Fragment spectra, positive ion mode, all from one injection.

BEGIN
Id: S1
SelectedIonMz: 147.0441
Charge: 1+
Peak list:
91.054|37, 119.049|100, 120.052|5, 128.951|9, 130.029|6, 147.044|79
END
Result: Composition C9H7O2+; not identified further. (p = 1.00). RT = 102 s.
Peak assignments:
m/z 147.044 C9H7O2+ (precursor)
m/z 119.049 C8H7O+
m/z 91.054 C7H7+

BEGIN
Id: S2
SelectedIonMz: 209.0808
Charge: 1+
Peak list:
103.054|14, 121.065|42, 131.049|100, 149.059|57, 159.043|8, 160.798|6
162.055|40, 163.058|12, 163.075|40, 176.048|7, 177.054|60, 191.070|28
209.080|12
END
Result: Composition C11H13O4+; not identified further. (p = 1.00). RT = 104 s.
Peak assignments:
m/z 209.080 C11H13O4+ (precursor)
m/z 191.070 C11H11O3+
m/z 177.054 C10H9O3+
m/z 163.075 C10H11O2+
m/z 159.043 C10H7O2+
m/z 149.059 C9H9O2+
m/z 131.049 C9H7O+
m/z 121.065 C8H9O+
m/z 103.054 C8H7+

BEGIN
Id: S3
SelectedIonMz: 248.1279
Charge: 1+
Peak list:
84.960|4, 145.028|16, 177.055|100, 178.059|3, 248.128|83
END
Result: Composition C14H18NO3+; not identified further. Likely class: Cinnamic acids and derivatives. (p = 1.00). RT = 110 s.
Peak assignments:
m/z 248.128 C14H18NO3+ (precursor)
m/z 177.055 C10H9O3+
m/z 145.028 C9H5O2+

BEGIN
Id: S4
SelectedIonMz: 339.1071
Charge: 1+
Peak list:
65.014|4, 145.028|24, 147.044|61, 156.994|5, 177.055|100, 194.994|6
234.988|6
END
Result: Composition C16H19O8+; not identified further. (p = 1.00). RT = 115 s.
Peak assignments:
m/z 177.055 C10H9O3+
m/z 147.044 C9H7O2+
m/z 145.028 C9H5O2+

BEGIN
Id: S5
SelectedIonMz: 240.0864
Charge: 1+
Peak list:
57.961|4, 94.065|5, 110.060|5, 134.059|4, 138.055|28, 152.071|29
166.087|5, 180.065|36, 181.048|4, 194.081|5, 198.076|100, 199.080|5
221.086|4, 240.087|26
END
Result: Ion C11H14NO5+, likely [M+H]+ of C11H13NO5; structure open. (p = 0.82). RT = 115 s.
Peak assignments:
m/z 240.087 C11H14NO5+ (precursor)
m/z 198.076 C9H12NO4+
m/z 194.081 C10H12NO3+
m/z 180.065 C9H10NO3+
m/z 166.087 C9H12NO2+
m/z 152.071 C8H10NO2+
m/z 138.055 C7H8NO2+
m/z 134.059 C8H8NO+
m/z 110.060 C6H8NO+
m/z 94.065 C6H8N+

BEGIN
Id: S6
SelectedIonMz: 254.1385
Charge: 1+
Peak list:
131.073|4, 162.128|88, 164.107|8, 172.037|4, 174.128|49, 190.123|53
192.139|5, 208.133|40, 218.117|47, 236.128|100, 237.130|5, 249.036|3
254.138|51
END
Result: Ion C13H20NO4+, likely [M+H]+ of C13H19NO4; structure open. (p = 0.98). RT = 117 s.
Peak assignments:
m/z 254.138 C13H20NO4+ (precursor)
m/z 236.128 C13H18NO3+
m/z 218.117 C13H16NO2+
m/z 208.133 C12H18NO2+
m/z 192.139 C12H18NO+
m/z 190.123 C12H16NO+
m/z 174.128 C12H16N+
m/z 164.107 C10H14NO+
m/z 162.128 C11H16N+

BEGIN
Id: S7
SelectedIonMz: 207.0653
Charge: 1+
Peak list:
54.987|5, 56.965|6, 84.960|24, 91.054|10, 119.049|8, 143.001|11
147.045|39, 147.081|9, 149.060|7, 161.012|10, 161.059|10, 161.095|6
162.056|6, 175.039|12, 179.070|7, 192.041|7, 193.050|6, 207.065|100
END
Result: Composition C11H11O4+; not identified further. (p = 0.99). RT = 122 s.
Peak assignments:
m/z 207.065 C11H11O4+ (precursor)
m/z 193.050 C10H9O4+
m/z 179.070 C10H11O3+
m/z 175.039 C10H7O3+
m/z 161.059 C10H9O2+
m/z 149.060 C9H9O2+
m/z 147.045 C9H7O2+
m/z 119.049 C8H7O+
m/z 91.054 C7H7+

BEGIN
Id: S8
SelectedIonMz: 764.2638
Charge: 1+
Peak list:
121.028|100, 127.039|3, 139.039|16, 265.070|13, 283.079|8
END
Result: Unassigned. RT = 123 s

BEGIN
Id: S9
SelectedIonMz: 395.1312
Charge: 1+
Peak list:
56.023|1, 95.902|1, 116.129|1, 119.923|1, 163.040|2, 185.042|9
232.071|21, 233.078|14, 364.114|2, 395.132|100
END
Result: Syringin, COc1cc(C=CCO)cc(OC)c1OC1OC(CO)C(O)C(O)C1O or a close isomer (C17H24O9, [M+Na]+). Likely class: Organooxygen compounds. (p = 0.90). RT = 124 s.
Possible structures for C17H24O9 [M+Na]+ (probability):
Syringin, COc1cc(C=CCO)cc(OC)c1OC1OC(CO)C(O)C(O)C1O, p=90%
none of these, p=10%
Peak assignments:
m/z 395.132 C17H24NaO9+ (precursor)
m/z 233.078 C11H14NaO4+
m/z 232.071 C11H13NaO4+•
m/z 185.042 C6H10NaO5+
m/z 163.040 C9H7O3+

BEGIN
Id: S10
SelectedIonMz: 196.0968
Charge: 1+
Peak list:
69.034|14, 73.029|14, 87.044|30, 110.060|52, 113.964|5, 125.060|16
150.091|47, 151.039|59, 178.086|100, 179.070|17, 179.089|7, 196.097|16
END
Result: Composition C10H14NO3+; not identified further. (p = 0.99). RT = 124 s.
Peak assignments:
m/z 196.097 C10H14NO3+ (precursor)
m/z 179.070 C10H11O3+
m/z 178.086 C10H12NO2+
m/z 151.039 C8H7O3+
m/z 150.091 C9H12NO+
m/z 125.060 C7H9O2+
m/z 110.060 C6H8NO+
m/z 87.044 C4H7O2+
m/z 73.029 C3H5O2+
m/z 69.034 C4H5O+

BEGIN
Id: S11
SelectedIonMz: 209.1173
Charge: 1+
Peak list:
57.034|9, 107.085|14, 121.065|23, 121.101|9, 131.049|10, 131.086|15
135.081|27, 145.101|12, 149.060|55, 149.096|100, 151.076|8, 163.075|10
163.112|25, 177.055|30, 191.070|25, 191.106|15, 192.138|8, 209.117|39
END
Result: Composition C12H17O3+; not identified further. (p = 0.99). RT = 126 s.
Possible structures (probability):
8-hydroxyjasmonic acid, CCC=CC(O)C1C(=O)CCC1CC(=O)O as [M+H-H2O]+, p=6%
4'-hydroxyjasmonic acid, CC(O)C=CCC1C(=O)CCC1CC(=O)O as [M+H-H2O]+, p=4%
O=C1CC2CCC(=O)C2CC=CCCO1 as [M+H]+, p=3%
none of these, p=87%
Peak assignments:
m/z 209.117 C12H17O3+ (precursor)
m/z 191.106 C12H15O2+
m/z 163.112 C11H15O+
m/z 163.075 C10H11O2+
m/z 151.076 C9H11O2+
m/z 149.096 C10H13O+
m/z 149.060 C9H9O2+
m/z 145.101 C11H13+
m/z 135.081 C9H11O+
m/z 131.086 C10H11+
m/z 131.049 C9H7O+
m/z 121.101 C9H13+
m/z 121.065 C8H9O+
m/z 107.085 C8H11+
m/z 57.034 C3H5O+

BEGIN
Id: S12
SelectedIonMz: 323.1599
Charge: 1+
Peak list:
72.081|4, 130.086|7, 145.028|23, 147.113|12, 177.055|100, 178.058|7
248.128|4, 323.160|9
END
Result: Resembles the [M+H]+ spectrum of Feruloylputrescine (COc1cc(C=CC(=O)NCCCCN)ccc1O, m/z 265.1547); the precursor differs by +C2H2O2. Ion C16H23N2O5+, neutral C16H22N2O5. The formula is firmer than the structure. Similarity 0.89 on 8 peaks. RT = 129 s.
Peak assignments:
m/z 323.160 C16H23N2O5+ (precursor)
m/z 248.128 C14H18NO3+
m/z 177.055 C10H9O3+
m/z 147.113 C6H15N2O2+
m/z 145.028 C9H5O2+
m/z 130.086 C6H12NO2+
m/z 72.081 C4H10N+

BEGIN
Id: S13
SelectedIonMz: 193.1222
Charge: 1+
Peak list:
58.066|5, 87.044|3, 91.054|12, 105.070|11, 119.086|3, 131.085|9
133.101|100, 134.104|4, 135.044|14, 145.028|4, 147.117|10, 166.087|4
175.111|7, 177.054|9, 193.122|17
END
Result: Composition C12H17O2+; not identified further. (p = 1.00). RT = 129 s.
Possible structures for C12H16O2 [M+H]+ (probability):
CC(=O)OC1CC2CC1C1CC=CC21, p=22%
C=C(C)C1C=CC2(C)OC(=O)CC2C1, p=6%
none of these, p=72%
Peak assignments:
m/z 193.122 C12H17O2+ (precursor)
m/z 175.111 C12H15O+
m/z 147.117 C11H15+
m/z 135.044 C8H7O2+
m/z 133.101 C10H13+
m/z 131.085 C10H11+
m/z 105.070 C8H9+
m/z 91.054 C7H7+

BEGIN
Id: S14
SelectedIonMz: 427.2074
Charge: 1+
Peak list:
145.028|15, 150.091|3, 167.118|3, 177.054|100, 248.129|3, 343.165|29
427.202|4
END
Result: Ion C20H31N2O8+, likely [M+H]+ of C20H30N2O8; structure open. Likely class: Cinnamic acids and derivatives. (p = 0.97). RT = 131 s.
Possible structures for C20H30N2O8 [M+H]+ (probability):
COc1cc(C=CC(=O)NCCCCNCC(=O)C(O)C(O)C(O)CO)ccc1O (in silico), p=22%
none of these, p=78%
Peak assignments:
m/z 343.165 C19H23N2O4+
m/z 177.054 C10H9O3+
m/z 145.028 C9H5O2+

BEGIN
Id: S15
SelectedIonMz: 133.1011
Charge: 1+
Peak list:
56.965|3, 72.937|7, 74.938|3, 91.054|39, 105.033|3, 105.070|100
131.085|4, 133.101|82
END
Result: Composition C10H13+; not identified further. (p = 1.00). RT = 132 s.
Peak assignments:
m/z 133.101 C10H13+ (precursor)
m/z 105.070 C8H9+
m/z 91.054 C7H7+

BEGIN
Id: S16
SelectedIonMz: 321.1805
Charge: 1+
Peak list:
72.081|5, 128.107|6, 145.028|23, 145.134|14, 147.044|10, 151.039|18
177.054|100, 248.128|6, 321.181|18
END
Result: Ion C17H25N2O4+, likely [M+H]+ of C17H24N2O4; structure open. Likely class: Cinnamic acids and derivatives. (p = 0.99). RT = 134 s.
Possible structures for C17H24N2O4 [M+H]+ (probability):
CCC(=O)NCCCCNC(=O)C=Cc1ccc(O)c(OC)c1 (in silico), p=16%
COc1cc(C=CC(=O)NCCCCCNC(C)=O)ccc1O (in silico), p=5%
none of these, p=79%
Peak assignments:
m/z 321.181 C17H25N2O4+ (precursor)
m/z 248.128 C14H18NO3+
m/z 177.054 C10H9O3+
m/z 151.039 C8H7O3+
m/z 147.044 C9H7O2+
m/z 145.134 C7H17N2O+
m/z 145.028 C9H5O2+
m/z 128.107 C7H14NO+
m/z 72.081 C4H10N+

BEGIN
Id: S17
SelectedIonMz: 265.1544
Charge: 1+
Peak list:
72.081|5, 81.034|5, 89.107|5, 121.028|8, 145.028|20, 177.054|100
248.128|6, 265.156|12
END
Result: [M+H]+, C14H20N2O3, COc1cc(C=CC(=O)NCCCCN)ccc1O, Feruloylputrescine [level 2]. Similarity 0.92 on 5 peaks. RT = 136 s.
Peak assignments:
m/z 265.156 C14H21N2O3+ (precursor)
m/z 248.128 C14H18NO3+
m/z 177.054 C10H9O3+ feruloyl acylium
m/z 145.028 C9H5O2+
m/z 89.107 C4H13N2+ (piece *NCCCCN)
m/z 72.081 C4H10N+ (piece *CCCCN)

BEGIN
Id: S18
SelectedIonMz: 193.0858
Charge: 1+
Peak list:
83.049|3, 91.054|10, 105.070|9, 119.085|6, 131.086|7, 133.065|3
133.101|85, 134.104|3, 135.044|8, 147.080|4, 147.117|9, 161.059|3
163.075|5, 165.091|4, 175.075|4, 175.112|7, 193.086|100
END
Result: Composition C11H13O3+; not identified further. (p = 1.00). RT = 138 s.
Peak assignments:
m/z 193.086 C11H13O3+ (precursor)
m/z 175.075 C11H11O2+
m/z 165.091 C10H13O2+
m/z 163.075 C10H11O2+
m/z 147.080 C10H11O+
m/z 135.044 C8H7O2+
m/z 131.086 C10H11+
m/z 119.085 C9H11+
m/z 105.070 C8H9+
m/z 91.054 C7H7+

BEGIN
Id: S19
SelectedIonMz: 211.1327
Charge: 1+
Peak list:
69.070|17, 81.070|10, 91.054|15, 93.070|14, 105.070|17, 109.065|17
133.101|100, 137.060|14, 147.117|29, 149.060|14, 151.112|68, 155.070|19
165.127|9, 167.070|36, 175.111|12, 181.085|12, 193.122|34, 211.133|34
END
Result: Jasmonic acid, C12H18O3, [M+H]+, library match (level 2). SMILES CCC=CCC1C(=O)CCC1CC(=O)O. RT = 138 s.
Peak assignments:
m/z 211.133 C12H19O3+ (precursor)
m/z 193.122 C12H17O2+
m/z 175.111 C12H15O+
m/z 165.127 C11H17O+
m/z 155.070 C8H11O3+ (piece *CC1C(=O)CCC1CC(=O)O)
m/z 151.112 C10H15O+ (piece *C1CCC(=O)C1CC=CCC)
m/z 147.117 C11H15+
m/z 137.060 C8H9O2+
m/z 133.101 C10H13+
m/z 109.065 C7H9O+
m/z 105.070 C8H9+
m/z 93.070 C7H9+
m/z 91.054 C7H7+
m/z 81.070 C6H9+
m/z 69.070 C5H9+ (piece *CC=CCC)

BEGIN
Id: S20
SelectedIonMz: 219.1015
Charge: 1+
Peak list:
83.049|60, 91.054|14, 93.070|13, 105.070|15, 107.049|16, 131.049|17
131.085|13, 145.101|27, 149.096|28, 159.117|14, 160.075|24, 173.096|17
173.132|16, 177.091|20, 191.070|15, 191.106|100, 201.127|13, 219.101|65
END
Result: Composition C13H15O3+; not identified further. (p = 0.99). RT = 138 s.
Peak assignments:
m/z 219.101 C13H15O3+ (precursor)
m/z 191.106 C12H15O2+
m/z 191.070 C11H11O3+
m/z 177.091 C11H13O2+
m/z 173.096 C12H13O+
m/z 149.096 C10H13O+
m/z 145.101 C11H13+
m/z 131.085 C10H11+
m/z 131.049 C9H7O+
m/z 107.049 C7H7O+
m/z 105.070 C8H9+
m/z 93.070 C7H9+
m/z 91.054 C7H7+
m/z 83.049 C5H7O+

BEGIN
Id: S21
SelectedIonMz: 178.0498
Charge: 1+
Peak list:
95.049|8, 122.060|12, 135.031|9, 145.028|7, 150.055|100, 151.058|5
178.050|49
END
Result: Composition C9H8NO3+; not identified further. (p = 1.00). RT = 140 s.
Peak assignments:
m/z 178.050 C9H8NO3+ (precursor)
m/z 150.055 C8H8NO2+
m/z 122.060 C7H8NO+
m/z 95.049 C6H7O+

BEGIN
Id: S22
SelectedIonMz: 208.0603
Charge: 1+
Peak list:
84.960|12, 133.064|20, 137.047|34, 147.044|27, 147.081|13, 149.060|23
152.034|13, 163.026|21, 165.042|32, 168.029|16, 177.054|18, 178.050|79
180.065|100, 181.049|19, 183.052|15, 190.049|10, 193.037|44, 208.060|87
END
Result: Composition C10H10NO4+; not identified further. (p = 0.99). RT = 141 s.
Peak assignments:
m/z 208.060 C10H10NO4+ (precursor)
m/z 193.037 C9H7NO4+•
m/z 190.049 C10H8NO3+
m/z 183.052 C8H9NO4+•
m/z 181.049 C9H9O4+
m/z 180.065 C9H10NO3+
m/z 178.050 C9H8NO3+
m/z 168.029 C7H6NO4+
m/z 165.042 C8H7NO3+•
m/z 163.026 C8H5NO3+•
m/z 152.034 C7H6NO3+
m/z 149.060 C9H9O2+
m/z 147.044 C9H7O2+
m/z 137.047 C7H7NO2+•
m/z 133.064 C9H9O+

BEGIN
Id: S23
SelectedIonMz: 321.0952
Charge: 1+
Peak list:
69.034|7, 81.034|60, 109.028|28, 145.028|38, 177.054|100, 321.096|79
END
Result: Composition C16H17O7+; not identified further. Likely class: Cinnamic acids and derivatives. (p = 0.94). RT = 144 s.
Peak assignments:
m/z 321.096 C16H17O7+ (precursor)
m/z 177.054 C10H9O3+
m/z 145.028 C9H5O2+
m/z 109.028 C6H5O2+
m/z 81.034 C5H5O+
m/z 69.034 C4H5O+

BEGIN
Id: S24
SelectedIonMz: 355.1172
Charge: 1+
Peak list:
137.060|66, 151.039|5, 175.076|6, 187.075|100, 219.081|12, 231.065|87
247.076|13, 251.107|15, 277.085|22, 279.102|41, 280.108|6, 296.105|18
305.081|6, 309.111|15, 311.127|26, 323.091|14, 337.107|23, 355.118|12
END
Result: Composition C20H19O6+; not identified further. (p = 1.00). RT = 144 s.
Peak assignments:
m/z 355.118 C20H19O6+ (precursor)
m/z 337.107 C20H17O5+
m/z 323.091 C19H15O5+
m/z 311.127 C19H19O4+
m/z 305.081 C19H13O4+
m/z 296.105 C18H16O4+•
m/z 279.102 C18H15O3+
m/z 277.085 C18H13O3+
m/z 251.107 C17H15O2+
m/z 247.076 C17H11O2+
m/z 231.065 C13H11O4+
m/z 219.081 C16H11O+
m/z 187.075 C12H11O2+
m/z 175.076 C11H11O2+
m/z 151.039 C8H7O3+
m/z 137.060 C8H9O2+

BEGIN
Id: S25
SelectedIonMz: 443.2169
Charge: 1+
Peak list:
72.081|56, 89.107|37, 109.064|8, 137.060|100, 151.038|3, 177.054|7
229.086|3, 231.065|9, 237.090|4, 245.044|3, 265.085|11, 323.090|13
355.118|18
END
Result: Composition C24H31N2O6+; not identified further. (p = 0.95). RT = 145 s.
Peak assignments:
m/z 355.118 C20H19O6+
m/z 265.085 C17H13O3+
m/z 231.065 C13H11O4+
m/z 177.054 C10H9O3+
m/z 137.060 C8H9O2+
m/z 109.064 C7H9O+
m/z 89.107 C4H13N2+
m/z 72.081 C4H10N+

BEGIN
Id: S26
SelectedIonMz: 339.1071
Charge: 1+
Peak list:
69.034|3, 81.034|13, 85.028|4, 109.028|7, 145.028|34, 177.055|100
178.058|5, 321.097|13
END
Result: Composition C16H19O8+; not identified further. Likely class: Cinnamic acids and derivatives. (p = 1.00). RT = 145 s.
Peak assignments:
m/z 321.097 C16H17O7+
m/z 177.055 C10H9O3+
m/z 145.028 C9H5O2+
m/z 109.028 C6H5O2+
m/z 85.028 C4H5O2+
m/z 81.034 C5H5O+

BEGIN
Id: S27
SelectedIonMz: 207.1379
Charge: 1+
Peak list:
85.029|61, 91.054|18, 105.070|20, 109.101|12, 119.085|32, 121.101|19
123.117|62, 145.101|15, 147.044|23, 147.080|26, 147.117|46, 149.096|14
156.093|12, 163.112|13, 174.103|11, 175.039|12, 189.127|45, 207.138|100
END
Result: Composition C13H19O2+; not identified further. May be an in-source fragment. (p = 0.99). RT = 145 s.
Peak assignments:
m/z 207.138 C13H19O2+ (precursor)
m/z 189.127 C13H17O+
m/z 174.103 C12H14O+•
m/z 163.112 C11H15O+
m/z 156.093 C12H12+•
m/z 149.096 C10H13O+
m/z 147.117 C11H15+
m/z 147.080 C10H11O+
m/z 145.101 C11H13+
m/z 123.117 C9H15+
m/z 121.101 C9H13+
m/z 119.085 C9H11+
m/z 109.101 C8H13+
m/z 105.070 C8H9+
m/z 91.054 C7H7+
m/z 85.029 C4H5O2+

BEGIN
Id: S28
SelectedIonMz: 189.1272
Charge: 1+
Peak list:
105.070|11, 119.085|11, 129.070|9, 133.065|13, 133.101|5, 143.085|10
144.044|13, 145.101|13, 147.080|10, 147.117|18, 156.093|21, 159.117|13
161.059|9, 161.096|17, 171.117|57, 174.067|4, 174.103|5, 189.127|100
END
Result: Composition C13H17O+; not identified further. (p = 1.00). RT = 147 s.
Peak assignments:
m/z 189.127 C13H17O+ (precursor)
m/z 171.117 C13H15+
m/z 161.096 C11H13O+
m/z 159.117 C12H15+
m/z 156.093 C12H12+•
m/z 147.117 C11H15+
m/z 147.080 C10H11O+
m/z 145.101 C11H13+
m/z 143.085 C11H11+
m/z 133.101 C10H13+
m/z 133.065 C9H9O+
m/z 129.070 C10H9+
m/z 119.085 C9H11+
m/z 105.070 C8H9+

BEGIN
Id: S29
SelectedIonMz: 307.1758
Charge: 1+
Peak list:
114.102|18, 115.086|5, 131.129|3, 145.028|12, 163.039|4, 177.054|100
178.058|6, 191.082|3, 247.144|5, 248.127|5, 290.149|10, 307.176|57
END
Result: C15H22N4O3, seen as [M+H]+. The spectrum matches Feruloyl agmatine, COc1cc(C=CC(=O)NCCCCN=C(N)N)ccc1O (MSI level 2). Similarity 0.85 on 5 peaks. RT = 147 s.
Peak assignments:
m/z 307.176 C15H23N4O3+ (precursor)
m/z 177.054 C10H9O3+ feruloyl acylium
m/z 145.028 C9H5O2+
m/z 131.129 C5H15N4+ (piece *NCCCCN=C(N)N)
m/z 114.102 C5H12N3+ (piece *CCCCN=C(N)N)

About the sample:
Source given for the study: C57BL/6N
Mass spectrometer: Q Exactive
Time: necropsy
Material: rodent bedding
Extract: methanol-water (1:1)
Latitude and longitude as deposited: 42.06 N, 87.67 W
Method: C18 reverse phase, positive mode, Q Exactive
Title: ONR Primary - Stool
Keywords: sleep, GNPS, ONR, Stool, Metabolomics
